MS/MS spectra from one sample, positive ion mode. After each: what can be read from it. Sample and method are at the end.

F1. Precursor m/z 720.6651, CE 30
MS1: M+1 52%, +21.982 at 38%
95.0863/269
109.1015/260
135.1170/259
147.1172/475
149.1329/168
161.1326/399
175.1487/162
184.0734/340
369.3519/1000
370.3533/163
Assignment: Peaks explained: 161.1326 C12H17+, 147.1172 C11H15+, 95.0863 C7H11+. Fragments are those of a cholesteryl ester. Mass fits CE 22:3, C49H82O2, as [M+NH4]+. RT = 220 s

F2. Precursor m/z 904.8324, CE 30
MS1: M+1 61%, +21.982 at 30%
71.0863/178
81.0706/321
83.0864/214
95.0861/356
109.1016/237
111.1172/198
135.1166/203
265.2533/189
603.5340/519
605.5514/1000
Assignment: Peaks explained: 605.5514 C39H73O4+, 95.0861 C7H11+, 81.0706 C6H9+. Level 3: TG 54:2 | C57H106O6 | [M+NH4]+. RT = 220 s

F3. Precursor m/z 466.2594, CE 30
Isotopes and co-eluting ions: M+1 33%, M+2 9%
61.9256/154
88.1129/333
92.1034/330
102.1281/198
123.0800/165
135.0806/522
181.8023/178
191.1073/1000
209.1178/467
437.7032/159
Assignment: Fragment formulas: 209.1178 C12H17O3+, 191.1073 C12H15O2+, 135.0806 C9H11O+. The ion is C28H36NO5+. Class: Benzene and substituted derivatives. RT = 224 s

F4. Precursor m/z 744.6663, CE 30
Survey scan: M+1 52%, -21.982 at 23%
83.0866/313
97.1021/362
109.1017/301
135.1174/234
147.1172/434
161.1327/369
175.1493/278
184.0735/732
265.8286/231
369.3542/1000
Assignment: Fragment formulas: 369.3542 C27H45+, 161.1327 C12H17+, 147.1172 C11H15+, 109.1017 C8H13+, 97.1021 C7H13+, 83.0866 C6H11+. Level 3: CE 24:5 | C51H82O2 | [M+NH4]+. Double-bond position and branching are not determined. RT = 225 s

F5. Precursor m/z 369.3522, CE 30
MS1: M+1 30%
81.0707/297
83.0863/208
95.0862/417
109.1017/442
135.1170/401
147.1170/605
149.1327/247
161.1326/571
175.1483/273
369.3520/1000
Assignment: Main product ions: 161.1326 C12H17+, 147.1170 C11H15+, 135.1170 C10H15+, 109.1017 C8H13+, 95.0862 C7H11+, 81.0707 C6H9+. The ion is C27H45+. Class: Steroids and steroid derivatives. May be an in-source fragment. RT = 226 s

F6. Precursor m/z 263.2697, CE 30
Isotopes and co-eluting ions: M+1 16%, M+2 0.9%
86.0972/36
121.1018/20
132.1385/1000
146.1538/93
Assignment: No confident match or formula. RT = 234 s

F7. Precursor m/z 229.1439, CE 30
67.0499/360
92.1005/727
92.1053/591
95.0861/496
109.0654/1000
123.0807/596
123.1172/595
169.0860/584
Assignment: Fragments: 169.0860 C9H13O3+, 123.1172 C9H15+, 123.0807 C8H11O+, 109.0654 C7H9O+. Likely formula C12H20O4 ([M+H]+, ion C12H21O4+). RT = 241 s

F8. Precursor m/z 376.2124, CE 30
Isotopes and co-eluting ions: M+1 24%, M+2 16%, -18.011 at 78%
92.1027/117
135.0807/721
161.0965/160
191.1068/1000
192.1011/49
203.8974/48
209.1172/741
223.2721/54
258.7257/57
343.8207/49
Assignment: The ion is C21H30NO5+. This ion alone may not settle the call. RT = 242 s

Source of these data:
Sample origin: Homo sapiens
MS platform: Thermo Q Exactive Orbitrap
Sample metadata: strain: A375; extract: methanol; method: positive ion mode, C18 reversed phase; material: melanoma cells; chromatography: Reversed phase; Phenomenex Kinetex C18 (30 x 2.1mm,1.7 um)
Dataset: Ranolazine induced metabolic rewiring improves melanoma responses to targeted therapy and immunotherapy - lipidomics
